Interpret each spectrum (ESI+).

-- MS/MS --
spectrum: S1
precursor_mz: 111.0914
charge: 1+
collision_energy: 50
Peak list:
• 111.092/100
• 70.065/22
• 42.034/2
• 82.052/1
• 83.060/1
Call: The ion is C6H11N2+. (p = 1.00). Retention time: 739 s.

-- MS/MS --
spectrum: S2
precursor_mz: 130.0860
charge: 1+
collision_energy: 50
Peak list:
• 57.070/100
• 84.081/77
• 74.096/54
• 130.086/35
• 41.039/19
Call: The ion is C6H12NO2+. Possibly formed in the source. (p = 1.00). Retention time: 740 s.

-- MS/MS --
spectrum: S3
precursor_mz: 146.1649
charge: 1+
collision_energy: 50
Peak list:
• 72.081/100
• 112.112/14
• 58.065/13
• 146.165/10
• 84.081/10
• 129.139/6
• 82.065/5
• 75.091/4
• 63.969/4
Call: Neutral formula C7H19N3 ([M+H]+); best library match spermidine, SMILES NCCCCNCCCN. Class: Organic nitrogen compounds > Organonitrogen compounds. Retention time: 738 s.

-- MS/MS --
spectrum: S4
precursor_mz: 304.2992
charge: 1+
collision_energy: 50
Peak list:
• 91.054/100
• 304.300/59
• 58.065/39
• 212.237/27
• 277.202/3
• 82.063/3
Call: Benzododecinium, CCCCCCCCCCCC[N+](C)(C)Cc1ccccc1 or a close isomer (C21H38N, [M]+). Likely class: Benzene and substituted derivatives. (p = 0.97). Retention time: 738 s.
Structure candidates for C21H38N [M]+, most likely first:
Benzododecinium, CCCCCCCCCCCC[N+](C)(C)Cc1ccccc1, p=97%
not listed, p=3%

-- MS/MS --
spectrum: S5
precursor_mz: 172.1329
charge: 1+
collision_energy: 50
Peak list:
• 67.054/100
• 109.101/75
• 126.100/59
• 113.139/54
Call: The ion is C9H18NO2+. Likely class: Carboxylic acids and derivatives. (p = 1.00). Retention time: 742 s.

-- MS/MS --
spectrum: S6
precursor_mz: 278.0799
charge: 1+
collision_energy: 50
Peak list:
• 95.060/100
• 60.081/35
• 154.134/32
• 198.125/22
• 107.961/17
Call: Ion C9H16N3O5S+, likely [M]+ of C9H16N3O5S; structure open. Likely class: Carboxylic acids and derivatives. (p = 0.92). Retention time: 739 s.
Structure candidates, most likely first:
C[N+](C)(C)C(Cc1cnc(S(=O)(=O)O)[nH]1)C(=O)[O-] as [M]+, p=15%
C[N+](C)(C)C(Cc1cn(S(=O)(=O)O)cn1)C(=O)O as [M]+ (in silico), p=9%
not listed, p=76%

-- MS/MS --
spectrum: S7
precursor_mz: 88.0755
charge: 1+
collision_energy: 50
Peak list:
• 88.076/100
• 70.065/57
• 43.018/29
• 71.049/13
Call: The ion is C4H10NO+. Possibly formed in the source. (p = 1.00). Retention time: 737 s.

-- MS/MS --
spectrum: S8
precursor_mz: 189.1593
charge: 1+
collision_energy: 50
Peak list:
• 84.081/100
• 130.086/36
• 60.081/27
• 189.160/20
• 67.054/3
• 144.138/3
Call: [M+H]+ of Nepsilon,nepsilon,nepsilon-trimethyllysine (C9H20N2O2); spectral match. C[N+](C)(C)CCCCC(N)C(=O)[O-]. (Organic acids and derivatives > Carboxylic acids and derivatives). Retention time: 736 s.

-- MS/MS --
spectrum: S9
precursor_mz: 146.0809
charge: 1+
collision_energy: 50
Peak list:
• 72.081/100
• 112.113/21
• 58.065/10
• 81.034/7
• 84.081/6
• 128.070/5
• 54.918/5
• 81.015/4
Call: Ion C6H12NO3+, likely [M+H]+ of C6H11NO3; structure open. Likely class: Carboxylic acids and derivatives. (p = 0.95). Retention time: 739 s.

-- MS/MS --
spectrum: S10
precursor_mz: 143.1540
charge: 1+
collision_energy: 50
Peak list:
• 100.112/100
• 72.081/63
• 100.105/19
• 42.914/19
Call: The ion is C8H19N2+. (p = 0.99). Retention time: 738 s.

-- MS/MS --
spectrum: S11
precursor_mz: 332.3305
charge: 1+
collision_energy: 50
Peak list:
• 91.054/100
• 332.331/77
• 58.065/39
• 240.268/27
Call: The ion is C23H42N+. Likely class: Benzene and substituted derivatives. (p = 1.00). Retention time: 739 s.

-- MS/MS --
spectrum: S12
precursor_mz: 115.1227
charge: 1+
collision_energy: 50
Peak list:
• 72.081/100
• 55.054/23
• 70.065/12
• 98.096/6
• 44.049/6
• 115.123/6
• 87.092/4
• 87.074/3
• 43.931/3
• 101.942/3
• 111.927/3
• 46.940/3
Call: Ion C6H15N2+, likely [M+H]+ of C6H14N2; structure open. (p = 0.74). Retention time: 740 s.
Structure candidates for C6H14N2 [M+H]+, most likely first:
2,4,5-trimethylimidazolidine, CC1NC(C)C(C)N1, p=5%
2-methyl-1,3-diazepane, CC1NCCCCN1, p=4%
N'-ethenylbutane-1,4-diamine, C=CNCCCCN, p=4%
2-(aziridin-1-yl)-2-methylpropan-1-amine, CC(C)(CN)N1CC1, p=3%
not listed, p=84%

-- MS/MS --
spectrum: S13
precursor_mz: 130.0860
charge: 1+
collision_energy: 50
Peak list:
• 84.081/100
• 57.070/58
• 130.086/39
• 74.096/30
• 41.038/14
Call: The ion is C6H12NO2+. Possibly formed in the source. (p = 1.00). Retention time: 735 s.

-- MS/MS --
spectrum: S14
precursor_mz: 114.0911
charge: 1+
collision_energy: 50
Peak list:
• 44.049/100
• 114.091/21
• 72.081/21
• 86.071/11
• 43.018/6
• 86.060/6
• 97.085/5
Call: The ion is C6H12NO+. (p = 0.97). Retention time: 738 s.

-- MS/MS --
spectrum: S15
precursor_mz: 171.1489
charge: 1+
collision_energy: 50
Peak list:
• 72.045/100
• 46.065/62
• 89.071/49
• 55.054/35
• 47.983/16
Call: C9H18N2O, seen as [M+H]+; assigned to 3-Cyclohexyl-1,1-dimethylurea, CN(C)C(=O)NC1CCCCC1. Likely class: Organic carbonic acids and derivatives. (p = 0.91). Retention time: 742 s.
Structure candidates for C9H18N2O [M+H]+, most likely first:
3-Cyclohexyl-1,1-dimethylurea, CN(C)C(=O)NC1CCCCC1, p=91%
not listed, p=9%

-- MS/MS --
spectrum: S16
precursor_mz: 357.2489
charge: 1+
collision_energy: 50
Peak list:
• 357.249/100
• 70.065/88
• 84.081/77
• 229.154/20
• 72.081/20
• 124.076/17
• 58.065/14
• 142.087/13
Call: Ion C17H33N4O4+, likely [M+H]+ of C17H32N4O4; structure open. (p = 0.74). Retention time: 736 s.

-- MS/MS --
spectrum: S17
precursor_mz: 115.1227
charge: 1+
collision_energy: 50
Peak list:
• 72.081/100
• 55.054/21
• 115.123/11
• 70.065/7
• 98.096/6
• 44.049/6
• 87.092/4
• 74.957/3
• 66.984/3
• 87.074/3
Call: Ion C6H15N2+, likely [M+H]+ of C6H14N2; structure open. (p = 0.74). Retention time: 735 s.
Structure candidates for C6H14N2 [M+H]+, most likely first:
2,4,5-trimethylimidazolidine, CC1NC(C)C(C)N1, p=5%
2-methyl-1,3-diazepane, CC1NCCCCN1, p=4%
N'-ethenylbutane-1,4-diamine, C=CNCCCCN, p=4%
2-(aziridin-1-yl)-2-methylpropan-1-amine, CC(C)(CN)N1CC1, p=3%
not listed, p=84%

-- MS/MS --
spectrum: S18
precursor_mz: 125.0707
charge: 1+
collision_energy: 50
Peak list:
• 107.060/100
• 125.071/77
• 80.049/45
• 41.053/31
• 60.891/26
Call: Ion C6H9N2O+, likely [M+H]+ of C6H8N2O; structure open. (p = 0.95). Retention time: 739 s.
Structure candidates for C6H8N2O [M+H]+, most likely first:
2,4-diaminophenol, Nc1ccc(O)c(N)c1, p=35%
not listed, p=65%

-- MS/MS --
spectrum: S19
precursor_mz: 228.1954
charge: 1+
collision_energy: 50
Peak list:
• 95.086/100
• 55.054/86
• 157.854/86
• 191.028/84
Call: The ion is C13H26NO2+. (p = 0.97). Retention time: 740 s.

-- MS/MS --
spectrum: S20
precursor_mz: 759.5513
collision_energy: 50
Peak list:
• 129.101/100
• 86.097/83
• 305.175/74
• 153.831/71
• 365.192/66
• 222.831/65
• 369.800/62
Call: No confident match or formula. Retention time: 737 s.

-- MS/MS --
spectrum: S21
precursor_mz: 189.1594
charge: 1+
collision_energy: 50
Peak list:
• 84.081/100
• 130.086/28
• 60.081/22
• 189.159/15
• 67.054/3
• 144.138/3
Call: Putatively Nepsilon,nepsilon,nepsilon-trimethyllysine (C9H20N2O2, [M+H]+): C[N+](C)(C)CCCCC(N)C(=O)[O-]. (Organic acids and derivatives / Carboxylic acids and derivatives). Retention time: 741 s.

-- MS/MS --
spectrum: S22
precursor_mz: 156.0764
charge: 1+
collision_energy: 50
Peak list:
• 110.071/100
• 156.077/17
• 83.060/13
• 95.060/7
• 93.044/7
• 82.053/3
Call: [M+H]+ of histidine (C6H9N3O2); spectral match. NC(Cc1cnc[nH]1)C(=O)O. Class: Organic acids and derivatives / Carboxylic acids and derivatives. Retention time: 738 s.

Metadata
Organism or sample type: Homo sapiens (uninfected)
MS platform: Thermo Orbitrap Exploris 240
Sample metadata: material: red blood cells; health: uninfected; time: 12 h; treatment: vehicle (DMSO); chromatography: HILIC; Atlantis Premier BEH Z-HILIC (100 x 2.1mm, 1.7um)
Dataset: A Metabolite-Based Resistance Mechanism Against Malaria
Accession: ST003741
